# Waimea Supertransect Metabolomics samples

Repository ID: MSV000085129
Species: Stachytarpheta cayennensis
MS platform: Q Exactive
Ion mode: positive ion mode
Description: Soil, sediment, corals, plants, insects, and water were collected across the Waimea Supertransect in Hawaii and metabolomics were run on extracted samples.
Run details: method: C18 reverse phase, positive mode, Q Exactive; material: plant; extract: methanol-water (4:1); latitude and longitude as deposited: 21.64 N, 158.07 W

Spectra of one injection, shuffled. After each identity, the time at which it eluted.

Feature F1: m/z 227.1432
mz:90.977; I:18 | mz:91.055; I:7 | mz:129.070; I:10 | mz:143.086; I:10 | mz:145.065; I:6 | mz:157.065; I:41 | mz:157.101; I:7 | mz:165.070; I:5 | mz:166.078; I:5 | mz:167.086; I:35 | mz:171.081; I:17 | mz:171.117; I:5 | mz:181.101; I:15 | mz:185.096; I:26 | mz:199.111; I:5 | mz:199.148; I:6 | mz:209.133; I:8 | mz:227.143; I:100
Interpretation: Composition C16H19O+; not identified further. Retention time: 5.4 min.
Peaks:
  m/z 91.055 C7H7+ (C9H12O lost)
  m/z 129.070 C10H9+ (C6H10O lost)
  m/z 143.086 C11H11+ (C5H8O lost)
  m/z 145.065 C10H9O+ (C6H10 lost)
  m/z 157.065 C11H9O+ (C5H10 lost)
  m/z 157.101 C12H13+ (C4H6O lost)
  m/z 165.070 C13H9+ (C3H10O lost)
  m/z 166.078 C13H10+•
  m/z 167.086 C13H11+ (C3H8O lost)
  m/z 171.081 C12H11O+ (C4H8 lost)
  m/z 171.117 C13H15+ (C3H4O lost)
  m/z 181.101 C14H13+ (C2H6O lost)
  m/z 185.096 C13H13O+ (C3H6 lost)
  m/z 199.148 C15H19+ (CO lost)
  m/z 209.133 C16H17+ (H2O lost)
  m/z 227.143 precursor

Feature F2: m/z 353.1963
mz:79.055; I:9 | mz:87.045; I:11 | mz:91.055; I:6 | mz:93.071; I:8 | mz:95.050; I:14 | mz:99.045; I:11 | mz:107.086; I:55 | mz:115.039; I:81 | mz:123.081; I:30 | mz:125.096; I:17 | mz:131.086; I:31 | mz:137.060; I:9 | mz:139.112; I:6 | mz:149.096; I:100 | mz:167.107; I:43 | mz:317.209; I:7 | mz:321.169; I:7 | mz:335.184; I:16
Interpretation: Ion formula probably C19H29O6+. Retention time: 5.2 min.
Peaks:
  m/z 79.055 C6H7+
  m/z 87.045 C4H7O2+
  m/z 91.055 C7H7+
  m/z 93.071 C7H9+
  m/z 95.050 C6H7O+
  m/z 99.045 C5H7O2+
  m/z 107.086 C8H11+
  m/z 115.039 C5H7O3+
  m/z 123.081 C8H11O+
  m/z 125.096 C8H13O+
  m/z 131.086 C10H11+
  m/z 137.060 C8H9O2+
  m/z 139.112 C9H15O+
  m/z 149.096 C10H13O+
  m/z 167.107 C10H15O2+ (C9H14O4 lost)
  m/z 321.169 C18H25O5+ (CH4O lost)

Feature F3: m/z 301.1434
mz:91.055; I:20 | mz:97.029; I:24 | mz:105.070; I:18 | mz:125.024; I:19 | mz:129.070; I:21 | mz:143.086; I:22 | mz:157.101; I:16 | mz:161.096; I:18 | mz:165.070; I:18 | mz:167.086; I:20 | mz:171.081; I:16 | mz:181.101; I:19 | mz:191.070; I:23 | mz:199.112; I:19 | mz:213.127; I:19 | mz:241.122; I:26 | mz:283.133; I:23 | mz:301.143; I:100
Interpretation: Composition C18H21O4+; not identified further. Retention time: 4.8 min.
Peaks:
  m/z 91.055 C7H7+
  m/z 97.029 C5H5O2+
  m/z 105.070 C8H9+ (C10H12O4 lost)
  m/z 125.024 C6H5O3+ (C12H16O lost)
  m/z 129.070 C10H9+ (C8H12O4 lost)
  m/z 143.086 C11H11+ (C7H10O4 lost)
  m/z 157.101 C12H13+ (C6H8O4 lost)
  m/z 161.096 C11H13O+ (C7H8O3 lost)
  m/z 165.070 C13H9+ (C5H12O4 lost)
  m/z 167.086 C13H11+ (C5H10O4 lost)
  m/z 171.081 C12H11O+ (C6H10O3 lost)
  m/z 181.101 C14H13+ (C4H8O4 lost)
  m/z 191.070 C11H11O3+ (C7H10O lost)
  m/z 199.112 C14H15O+ (C4H6O3 lost)
  m/z 213.127 C15H17O+ (C3H4O3 lost)
  m/z 241.122 C16H17O2+ (C2H4O2 lost)
  m/z 283.133 C18H19O3+ (H2O lost)
  m/z 301.143 precursor

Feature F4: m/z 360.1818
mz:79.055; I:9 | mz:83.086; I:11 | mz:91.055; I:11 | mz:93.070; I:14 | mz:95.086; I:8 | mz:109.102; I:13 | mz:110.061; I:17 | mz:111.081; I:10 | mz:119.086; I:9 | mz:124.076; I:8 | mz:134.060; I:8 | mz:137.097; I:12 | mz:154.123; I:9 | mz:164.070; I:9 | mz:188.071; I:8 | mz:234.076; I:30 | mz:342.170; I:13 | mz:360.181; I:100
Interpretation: Composition C20H26NO5+; not identified further. Retention time: 4.6 min.
Peaks:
  m/z 79.055 C6H7+
  m/z 83.086 C6H11+
  m/z 91.055 C7H7+
  m/z 93.070 C7H9+
  m/z 95.086 C7H11+
  m/z 109.102 C8H13+
  m/z 110.061 C6H8NO+
  m/z 111.081 C7H11O+
  m/z 119.086 C9H11+
  m/z 124.076 C7H10NO+
  m/z 134.060 C8H8NO+
  m/z 137.097 C9H13O+
  m/z 154.123 C9H16NO+
  m/z 164.070 C9H10NO2+ (C11H16O3 lost)
  m/z 188.071 C11H10NO2+ (C9H16O3 lost)
  m/z 234.076 C12H12NO4+ (C8H14O lost)
  m/z 342.170 C20H24NO4+ (H2O lost)
  m/z 360.181 precursor

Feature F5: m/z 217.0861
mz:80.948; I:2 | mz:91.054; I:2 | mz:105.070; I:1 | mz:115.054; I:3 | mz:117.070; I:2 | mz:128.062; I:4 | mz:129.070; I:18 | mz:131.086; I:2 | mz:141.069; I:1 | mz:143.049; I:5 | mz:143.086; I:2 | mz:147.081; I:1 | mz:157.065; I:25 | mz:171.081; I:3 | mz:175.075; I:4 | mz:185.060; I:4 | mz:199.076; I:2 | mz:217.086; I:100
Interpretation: Composition C13H13O3+; not identified further. Retention time: 4.3 min.
Peaks:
  m/z 91.054 C7H7+ (C6H6O3 lost)
  m/z 105.070 C8H9+ (C5H4O3 lost)
  m/z 115.054 C9H7+ (C4H6O3 lost)
  m/z 117.070 C9H9+ (C4H4O3 lost)
  m/z 128.062 C10H8+•
  m/z 129.070 C10H9+ (C3H4O3 lost)
  m/z 131.086 C10H11+ (C3H2O3 lost)
  m/z 141.069 C11H9+ (C2H4O3 lost)
  m/z 143.049 C10H7O+ (C3H6O2 lost)
  m/z 143.086 C11H11+ (C2H2O3 lost)
  m/z 147.081 C10H11O+ (C3H2O2 lost)
  m/z 157.065 C11H9O+ (C2H4O2 lost)
  m/z 171.081 C12H11O+ (CH2O2 lost)
  m/z 175.075 C11H11O2+ (C2H2O lost)
  m/z 185.060 C12H9O2+ (CH4O lost)
  m/z 199.076 C13H11O2+ (H2O lost)
  m/z 217.086 precursor

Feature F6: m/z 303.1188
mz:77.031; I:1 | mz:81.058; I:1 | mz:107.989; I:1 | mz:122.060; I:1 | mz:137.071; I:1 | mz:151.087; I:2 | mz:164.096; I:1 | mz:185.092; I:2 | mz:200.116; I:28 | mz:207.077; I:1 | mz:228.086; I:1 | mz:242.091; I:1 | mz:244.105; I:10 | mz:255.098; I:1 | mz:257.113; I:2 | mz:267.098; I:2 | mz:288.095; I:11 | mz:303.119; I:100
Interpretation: Ion C12H19N2O7+, likely [M+H]+ of C12H18N2O7; structure open. Retention time: 0.7 min.
Possible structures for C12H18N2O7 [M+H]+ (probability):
  Mycosporine-2-glycine, COC1=C(NCC(=O)O)CC(O)(CO)CC1=NCC(=O)O 0.35
  CNC1=C(OC)C(=NC(C(=O)O)C(=O)O)CC(O)(CO)C1 (in silico) 0.05
  CCN=C1CC(O)(C(=O)O)C(O)C(NCC(=O)O)=C1OC (in silico) 0.03
  other 0.57
Peaks:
  m/z 151.087 C8H11N2O+ (C4H8O6 lost)
  m/z 185.092 C8H13N2O3+ (C4H6O4 lost)
  m/z 207.077 C10H11N2O3+ (C2H8O4 lost)
  m/z 244.105 C10H16N2O5+•
  m/z 257.113 C11H17N2O5+ (CH2O2 lost)
  m/z 267.098 C12H15N2O5+ (2 H2O lost)
  m/z 288.095 C11H16N2O7+•
  m/z 303.119 precursor

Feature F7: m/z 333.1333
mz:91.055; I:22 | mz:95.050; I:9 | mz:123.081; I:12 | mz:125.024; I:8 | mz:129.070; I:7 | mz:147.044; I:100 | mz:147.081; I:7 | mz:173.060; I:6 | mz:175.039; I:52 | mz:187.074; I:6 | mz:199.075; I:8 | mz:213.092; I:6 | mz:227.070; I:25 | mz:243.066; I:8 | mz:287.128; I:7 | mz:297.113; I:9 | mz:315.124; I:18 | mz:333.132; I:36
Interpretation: Composition C18H21O6+; not identified further. Retention time: 3.7 min.
Peaks:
  m/z 91.055 C7H7+
  m/z 95.050 C6H7O+
  m/z 123.081 C8H11O+
  m/z 125.024 C6H5O3+
  m/z 129.070 C10H9+
  m/z 147.044 C9H7O2+ (C9H14O4 lost)
  m/z 147.081 C10H11O+ (C8H10O5 lost)
  m/z 173.060 C11H9O2+ (C7H12O4 lost)
  m/z 175.039 C10H7O3+ (C8H14O3 lost)
  m/z 199.075 C13H11O2+ (C5H10O4 lost)
  m/z 213.092 C14H13O2+ (C4H8O4 lost)
  m/z 227.070 C14H11O3+ (C4H10O3 lost)
  m/z 243.066 C14H11O4+ (C4H10O2 lost)
  m/z 287.128 C17H19O4+ (CH2O2 lost)
  m/z 297.113 C18H17O4+ (2 H2O lost)
  m/z 315.124 C18H19O5+ (H2O lost)
  m/z 333.132 precursor

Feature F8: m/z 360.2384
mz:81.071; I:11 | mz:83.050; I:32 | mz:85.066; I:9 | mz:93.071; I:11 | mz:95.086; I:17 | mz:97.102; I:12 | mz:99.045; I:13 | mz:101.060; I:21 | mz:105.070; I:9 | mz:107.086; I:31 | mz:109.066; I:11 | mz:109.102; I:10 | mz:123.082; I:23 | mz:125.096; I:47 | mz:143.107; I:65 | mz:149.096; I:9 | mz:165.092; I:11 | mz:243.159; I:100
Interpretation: Ion C18H34NO6+, likely [M+NH4]+ of C18H30O6; structure open. Retention time: 4.0 min.
Peaks:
  m/z 81.071 C6H9+
  m/z 83.050 C5H7O+
  m/z 85.066 C5H9O+
  m/z 93.071 C7H9+
  m/z 95.086 C7H11+
  m/z 97.102 C7H13+
  m/z 99.045 C5H7O2+
  m/z 101.060 C5H9O2+
  m/z 105.070 C8H9+
  m/z 107.086 C8H11+
  m/z 109.066 C7H9O+
  m/z 109.102 C8H13+
  m/z 123.082 C8H11O+
  m/z 125.096 C8H13O+
  m/z 143.107 C8H15O2+
  m/z 149.096 C10H13O+
  m/z 165.092 C10H13O2+ (C8H21NO4 lost)
  m/z 243.159 C13H23O4+ (C5H11NO2 lost)

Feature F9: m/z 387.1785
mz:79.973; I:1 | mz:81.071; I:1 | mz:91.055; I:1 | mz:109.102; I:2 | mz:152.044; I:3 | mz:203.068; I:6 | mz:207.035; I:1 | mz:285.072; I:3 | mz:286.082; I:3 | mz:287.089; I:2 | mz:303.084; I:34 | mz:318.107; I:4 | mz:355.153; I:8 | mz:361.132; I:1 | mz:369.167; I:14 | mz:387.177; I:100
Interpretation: Ion C20H28NaO6+, likely [M+Na]+ of C20H28O6; structure open. Retention time: 4.8 min.
Peaks:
  m/z 109.102 C8H13+
  m/z 203.068 C10H12NaO3+ (C10H16O3 lost)
  m/z 287.089 C14H16NaO5+ (C6H12O lost)
  m/z 303.084 C14H16NaO6+ (C6H12 lost)
  m/z 318.107 C15H19NaO6+•
  m/z 355.153 C19H24NaO5+ (CH4O lost)
  m/z 369.167 C20H26NaO5+ (H2O lost)
  m/z 387.177 precursor

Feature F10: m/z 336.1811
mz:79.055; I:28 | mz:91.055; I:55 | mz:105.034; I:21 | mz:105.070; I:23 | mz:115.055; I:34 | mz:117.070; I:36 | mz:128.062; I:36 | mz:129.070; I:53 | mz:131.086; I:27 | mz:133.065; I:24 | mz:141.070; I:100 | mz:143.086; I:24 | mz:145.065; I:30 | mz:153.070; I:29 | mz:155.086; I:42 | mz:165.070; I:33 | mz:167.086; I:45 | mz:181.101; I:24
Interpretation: Ion C18H26NO5+, likely [M+NH4]+ of C18H22O5; structure open. Retention time: 4.0 min.
Peaks:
  m/z 79.055 C6H7+
  m/z 91.055 C7H7+
  m/z 105.034 C7H5O+
  m/z 105.070 C8H9+
  m/z 115.055 C9H7+
  m/z 117.070 C9H9+
  m/z 128.062 C10H8+•
  m/z 129.070 C10H9+
  m/z 131.086 C10H11+
  m/z 133.065 C9H9O+
  m/z 141.070 C11H9+ (C7H17NO5 lost)
  m/z 143.086 C11H11+ (C7H15NO5 lost)
  m/z 145.065 C10H9O+ (C8H17NO4 lost)
  m/z 153.070 C12H9+ (C6H17NO5 lost)
  m/z 155.086 C12H11+ (C6H15NO5 lost)
  m/z 165.070 C13H9+ (C5H17NO5 lost)
  m/z 167.086 C13H11+ (C5H15NO5 lost)
  m/z 181.101 C14H13+ (C4H13NO5 lost)

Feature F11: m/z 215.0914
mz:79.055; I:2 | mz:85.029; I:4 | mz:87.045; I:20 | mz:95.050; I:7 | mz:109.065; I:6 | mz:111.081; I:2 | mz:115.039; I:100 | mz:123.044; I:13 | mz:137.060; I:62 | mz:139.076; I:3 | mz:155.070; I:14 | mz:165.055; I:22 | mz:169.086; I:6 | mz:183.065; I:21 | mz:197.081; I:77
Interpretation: Ion C10H15O5+, likely [M+H]+ of C10H14O5; structure open. Retention time: 3.3 min.
Peaks:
  m/z 87.045 C4H7O2+ (C6H8O3 lost)
  m/z 95.050 C6H7O+ (C4H8O4 lost)
  m/z 109.065 C7H9O+ (C3H6O4 lost)
  m/z 115.039 C5H7O3+ (C5H8O2 lost)
  m/z 123.044 C7H7O2+ (C3H8O3 lost)
  m/z 137.060 C8H9O2+ (C2H6O3 lost)
  m/z 155.070 C8H11O3+ (C2H4O2 lost)
  m/z 165.055 C9H9O3+ (CH6O2 lost)
  m/z 169.086 C9H13O3+ (CH2O2 lost)
  m/z 183.065 C9H11O4+ (CH4O lost)
  m/z 197.081 C10H13O4+ (H2O lost)

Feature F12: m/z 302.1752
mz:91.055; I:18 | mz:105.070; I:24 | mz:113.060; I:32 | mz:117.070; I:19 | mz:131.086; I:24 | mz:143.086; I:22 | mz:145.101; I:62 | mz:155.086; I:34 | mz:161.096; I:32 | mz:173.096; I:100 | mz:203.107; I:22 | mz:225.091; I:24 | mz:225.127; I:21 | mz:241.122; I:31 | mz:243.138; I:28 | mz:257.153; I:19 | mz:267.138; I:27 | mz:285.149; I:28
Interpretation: Composition C18H24NO3+; not identified further. Retention time: 5.2 min.
Peaks:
  m/z 91.055 C7H7+
  m/z 105.070 C8H9+ (C10H15NO3 lost)
  m/z 113.060 C6H9O2+ (C12H15NO lost)
  m/z 117.070 C9H9+ (C9H15NO3 lost)
  m/z 131.086 C10H11+ (C8H13NO3 lost)
  m/z 143.086 C11H11+ (C7H13NO3 lost)
  m/z 145.101 C11H13+ (C7H11NO3 lost)
  m/z 155.086 C12H11+ (C6H13NO3 lost)
  m/z 161.096 C11H13O+ (C7H11NO2 lost)
  m/z 173.096 C12H13O+ (C6H11NO2 lost)
  m/z 203.107 C13H15O2+ (C5H9NO lost)
  m/z 225.091 C15H13O2+ (C3H11NO lost)
  m/z 225.127 C16H17O+ (C2H7NO2 lost)
  m/z 241.122 C16H17O2+ (C2H7NO lost)
  m/z 243.138 C16H19O2+ (C2H5NO lost)
  m/z 257.153 C17H21O2+ (CH3NO lost)
  m/z 267.138 C18H19O2+ (H2O + NH3 lost)
  m/z 285.149 C18H21O3+ (NH3 lost)

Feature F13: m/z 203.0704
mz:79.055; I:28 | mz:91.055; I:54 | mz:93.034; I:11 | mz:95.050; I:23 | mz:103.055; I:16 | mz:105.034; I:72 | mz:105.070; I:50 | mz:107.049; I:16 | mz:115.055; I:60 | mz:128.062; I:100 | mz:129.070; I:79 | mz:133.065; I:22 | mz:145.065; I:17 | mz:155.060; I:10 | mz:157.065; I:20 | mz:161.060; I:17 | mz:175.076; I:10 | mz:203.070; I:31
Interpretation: Composition C12H11O3+; not identified further. Retention time: 4.3 min.
Peaks:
  m/z 79.055 C6H7+ (C6H4O3 lost)
  m/z 91.055 C7H7+ (C5H4O3 lost)
  m/z 93.034 C6H5O+ (C6H6O2 lost)
  m/z 95.050 C6H7O+ (C6H4O2 lost)
  m/z 103.055 C8H7+ (C4H4O3 lost)
  m/z 105.034 C7H5O+ (C5H6O2 lost)
  m/z 105.070 C8H9+ (C4H2O3 lost)
  m/z 107.049 C7H7O+ (C5H4O2 lost)
  m/z 115.055 C9H7+ (C3H4O3 lost)
  m/z 128.062 C10H8+•
  m/z 129.070 C10H9+ (C2H2O3 lost)
  m/z 133.065 C9H9O+ (C3H2O2 lost)
  m/z 145.065 C10H9O+ (C2H2O2 lost)
  m/z 157.065 C11H9O+ (CH2O2 lost)
  m/z 161.060 C10H9O2+ (C2H2O lost)
  m/z 175.076 C11H11O2+ (CO lost)
  m/z 203.070 precursor

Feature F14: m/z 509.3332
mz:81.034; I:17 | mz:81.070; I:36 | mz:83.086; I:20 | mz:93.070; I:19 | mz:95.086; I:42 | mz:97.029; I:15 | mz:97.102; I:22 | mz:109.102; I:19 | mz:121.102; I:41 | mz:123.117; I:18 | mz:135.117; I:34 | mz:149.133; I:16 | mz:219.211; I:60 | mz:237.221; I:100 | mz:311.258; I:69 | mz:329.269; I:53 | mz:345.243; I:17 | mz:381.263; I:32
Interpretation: Ion C25H49O10+, likely [M+H]+ of C25H48O10; structure open. Retention time: 4.7 min.
Peaks:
  m/z 81.034 C5H5O+
  m/z 81.070 C6H9+
  m/z 83.086 C6H11+
  m/z 93.070 C7H9+
  m/z 95.086 C7H11+
  m/z 97.029 C5H5O2+
  m/z 97.102 C7H13+
  m/z 109.102 C8H13+
  m/z 121.102 C9H13+
  m/z 123.117 C9H15+
  m/z 135.117 C10H15+
  m/z 149.133 C11H17+
  m/z 219.211 C16H27+
  m/z 237.221 C16H29O+
  m/z 311.258 C19H35O3+ (C6H14O7 lost)
  m/z 329.269 C19H37O4+ (C6H12O6 lost)
  m/z 345.243 C22H33O3+ (C3H16O7 lost)

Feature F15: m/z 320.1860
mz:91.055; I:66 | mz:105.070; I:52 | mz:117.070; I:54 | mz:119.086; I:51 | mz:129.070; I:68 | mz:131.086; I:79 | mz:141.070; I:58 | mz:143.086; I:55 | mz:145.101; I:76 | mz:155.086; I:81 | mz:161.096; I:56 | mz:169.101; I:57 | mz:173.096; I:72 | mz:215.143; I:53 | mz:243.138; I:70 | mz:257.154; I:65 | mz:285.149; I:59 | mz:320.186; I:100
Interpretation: Ion formula probably C18H26NO4+. Retention time: 4.6 min.
Peaks:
  m/z 91.055 C7H7+
  m/z 105.070 C8H9+
  m/z 117.070 C9H9+
  m/z 119.086 C9H11+
  m/z 129.070 C10H9+ (C8H17NO4 lost)
  m/z 131.086 C10H11+ (C8H15NO4 lost)
  m/z 141.070 C11H9+ (C7H17NO4 lost)
  m/z 143.086 C11H11+ (C7H15NO4 lost)
  m/z 145.101 C11H13+ (C7H13NO4 lost)
  m/z 155.086 C12H11+ (C6H15NO4 lost)
  m/z 161.096 C11H13O+ (C7H13NO3 lost)
  m/z 169.101 C13H13+ (C5H13NO4 lost)
  m/z 173.096 C12H13O+ (C6H13NO3 lost)
  m/z 215.143 C15H19O+ (C3H7NO3 lost)
  m/z 243.138 C16H19O2+ (C2H7NO2 lost)
  m/z 257.154 C17H21O2+ (CH5NO2 lost)
  m/z 285.149 C18H21O3+ (H2O + NH3 lost)
  m/z 320.186 precursor

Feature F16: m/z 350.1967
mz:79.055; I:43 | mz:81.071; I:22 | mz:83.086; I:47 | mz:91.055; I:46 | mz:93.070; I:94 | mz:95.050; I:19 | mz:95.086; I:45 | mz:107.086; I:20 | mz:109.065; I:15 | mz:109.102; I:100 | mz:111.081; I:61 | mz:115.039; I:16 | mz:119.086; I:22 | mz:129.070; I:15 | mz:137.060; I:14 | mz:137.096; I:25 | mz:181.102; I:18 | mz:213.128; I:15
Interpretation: Ion C19H28NO5+, likely [M+NH4]+ of C19H24O5; structure open. Retention time: 5.2 min.
Peaks:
  m/z 79.055 C6H7+
  m/z 81.071 C6H9+
  m/z 83.086 C6H11+
  m/z 91.055 C7H7+
  m/z 93.070 C7H9+
  m/z 95.050 C6H7O+
  m/z 95.086 C7H11+
  m/z 107.086 C8H11+
  m/z 109.065 C7H9O+
  m/z 109.102 C8H13+
  m/z 111.081 C7H11O+
  m/z 115.039 C5H7O3+
  m/z 119.086 C9H11+
  m/z 129.070 C10H9+
  m/z 137.060 C8H9O2+
  m/z 137.096 C9H13O+
  m/z 181.102 C14H13+ (C5H15NO5 lost)
  m/z 213.128 C15H17O+ (C4H11NO4 lost)

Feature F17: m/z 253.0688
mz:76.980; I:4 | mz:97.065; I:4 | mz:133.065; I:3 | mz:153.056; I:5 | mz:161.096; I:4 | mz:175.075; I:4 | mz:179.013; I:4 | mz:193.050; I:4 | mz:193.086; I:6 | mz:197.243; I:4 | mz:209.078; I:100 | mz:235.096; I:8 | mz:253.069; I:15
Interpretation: Ion C10H14NaO6+, likely [M+Na]+ of C10H14O6; structure open. Retention time: 3.3 min.
Possible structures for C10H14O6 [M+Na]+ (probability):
  3,8-dioxodecanedioic acid, O=C(O)CC(=O)CCCCC(=O)CC(=O)O 0.15
  other 0.85
Peaks:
  m/z 153.056 C8H9O3+ (C2H5NaO3 lost)
  m/z 193.050 C10H9O4+ (H5NaO2 lost)
  m/z 209.078 C9H14NaO4+ (CO2 lost)
  m/z 253.069 precursor

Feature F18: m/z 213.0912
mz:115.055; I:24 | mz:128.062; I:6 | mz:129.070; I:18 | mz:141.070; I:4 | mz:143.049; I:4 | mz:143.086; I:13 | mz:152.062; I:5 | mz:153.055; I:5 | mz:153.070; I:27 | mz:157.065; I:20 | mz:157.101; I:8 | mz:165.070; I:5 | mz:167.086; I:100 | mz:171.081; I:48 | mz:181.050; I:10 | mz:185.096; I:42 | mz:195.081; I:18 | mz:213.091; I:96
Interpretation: Composition C14H13O2+; not identified further. Retention time: 5.2 min.
Peaks:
  m/z 115.055 C9H7+ (C5H6O2 lost)
  m/z 129.070 C10H9+ (C4H4O2 lost)
  m/z 141.070 C11H9+ (C3H4O2 lost)
  m/z 143.049 C10H7O+ (C4H6O lost)
  m/z 143.086 C11H11+ (C3H2O2 lost)
  m/z 153.070 C12H9+ (C2H4O2 lost)
  m/z 157.065 C11H9O+ (C3H4O lost)
  m/z 157.101 C12H13+ (C2O2 lost)
  m/z 165.070 C13H9+ (CH4O2 lost)
  m/z 167.086 C13H11+ (CH2O2 lost)
  m/z 171.081 C12H11O+ (C2H2O lost)
  m/z 185.096 C13H13O+ (CO lost)
  m/z 195.081 C14H11O+ (H2O lost)
  m/z 213.091 precursor

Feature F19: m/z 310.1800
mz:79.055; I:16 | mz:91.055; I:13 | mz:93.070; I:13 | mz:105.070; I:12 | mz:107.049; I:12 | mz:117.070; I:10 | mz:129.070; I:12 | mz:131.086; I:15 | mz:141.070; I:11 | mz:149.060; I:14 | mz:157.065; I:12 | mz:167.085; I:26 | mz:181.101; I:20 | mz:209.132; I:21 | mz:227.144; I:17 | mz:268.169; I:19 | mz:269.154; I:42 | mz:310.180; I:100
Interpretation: Ion formula probably C20H24NO2+. Retention time: 5.4 min.
Peaks:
  m/z 79.055 C6H7+
  m/z 91.055 C7H7+
  m/z 93.070 C7H9+
  m/z 105.070 C8H9+
  m/z 107.049 C7H7O+
  m/z 117.070 C9H9+ (C11H15NO2 lost)
  m/z 129.070 C10H9+ (C10H15NO2 lost)
  m/z 131.086 C10H11+ (C10H13NO2 lost)
  m/z 141.070 C11H9+ (C9H15NO2 lost)
  m/z 149.060 C9H9O2+ (C11H15N lost)
  m/z 157.065 C11H9O+ (C9H15NO lost)
  m/z 167.085 C13H11+ (C7H13NO2 lost)
  m/z 181.101 C14H13+ (C6H11NO2 lost)
  m/z 209.132 C16H17+ (C4H7NO2 lost)
  m/z 227.144 C16H19O+ (C4H5NO lost)
  m/z 268.169 C18H22NO+ (C2H2O lost)
  m/z 269.154 C18H21O2+ (C2H3N lost)
  m/z 310.180 precursor

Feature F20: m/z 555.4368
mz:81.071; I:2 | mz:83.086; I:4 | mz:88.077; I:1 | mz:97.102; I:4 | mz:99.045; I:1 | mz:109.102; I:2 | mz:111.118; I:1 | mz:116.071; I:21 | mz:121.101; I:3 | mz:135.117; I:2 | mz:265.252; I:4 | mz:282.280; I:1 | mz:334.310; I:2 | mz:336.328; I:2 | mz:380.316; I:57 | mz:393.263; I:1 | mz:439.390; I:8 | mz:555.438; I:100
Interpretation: Composition C31H59N2O6+; not identified further. Likely class: Carboxylic acids and derivatives. Retention time: 5.2 min.
Peaks:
  m/z 83.086 C6H11+
  m/z 97.102 C7H13+
  m/z 116.071 C5H10NO2+
  m/z 121.101 C9H13+
  m/z 135.117 C10H15+
  m/z 265.252 C18H33O+
  m/z 380.316 C23H42NO3+ (C8H17NO3 lost)
  m/z 439.390 C26H51N2O3+ (C5H8O3 lost)
  m/z 555.438 precursor

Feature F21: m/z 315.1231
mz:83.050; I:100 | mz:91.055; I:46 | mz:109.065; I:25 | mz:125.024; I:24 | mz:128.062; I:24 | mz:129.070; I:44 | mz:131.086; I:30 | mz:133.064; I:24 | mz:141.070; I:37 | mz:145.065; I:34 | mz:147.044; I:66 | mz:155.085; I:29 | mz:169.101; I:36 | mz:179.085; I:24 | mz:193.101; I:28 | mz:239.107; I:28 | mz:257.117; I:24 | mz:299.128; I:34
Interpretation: Ion formula probably C18H19O5+. Retention time: 4.2 min.
Peaks:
  m/z 83.050 C5H7O+
  m/z 91.055 C7H7+
  m/z 109.065 C7H9O+
  m/z 125.024 C6H5O3+ (C12H14O2 lost)
  m/z 128.062 C10H8+•
  m/z 129.070 C10H9+ (C8H10O5 lost)
  m/z 131.086 C10H11+ (C8H8O5 lost)
  m/z 133.064 C9H9O+ (C9H10O4 lost)
  m/z 141.070 C11H9+ (C7H10O5 lost)
  m/z 145.065 C10H9O+ (C8H10O4 lost)
  m/z 147.044 C9H7O2+ (C9H12O3 lost)
  m/z 169.101 C13H13+ (C5H6O5 lost)
  m/z 193.101 C15H13+ (C3H6O5 lost)
  m/z 239.107 C16H15O2+ (C2H4O3 lost)
  m/z 257.117 C16H17O3+ (C2H2O2 lost)

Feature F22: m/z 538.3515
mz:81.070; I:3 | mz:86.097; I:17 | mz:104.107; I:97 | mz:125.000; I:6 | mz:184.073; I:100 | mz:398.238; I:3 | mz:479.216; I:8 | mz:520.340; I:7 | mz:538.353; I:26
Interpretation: [M+H]+ of LPC 18:1;O, C26H52NO8P. Retention time: 5.2 min.
Peaks:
  m/z 86.097 C5H12N+
  m/z 104.107 C5H14NO+
  m/z 125.000 C2H6O4P+
  m/z 184.073 C5H15NO4P+
  m/z 520.340 C26H51NO7P+ (H2O lost)
  m/z 538.353 precursor
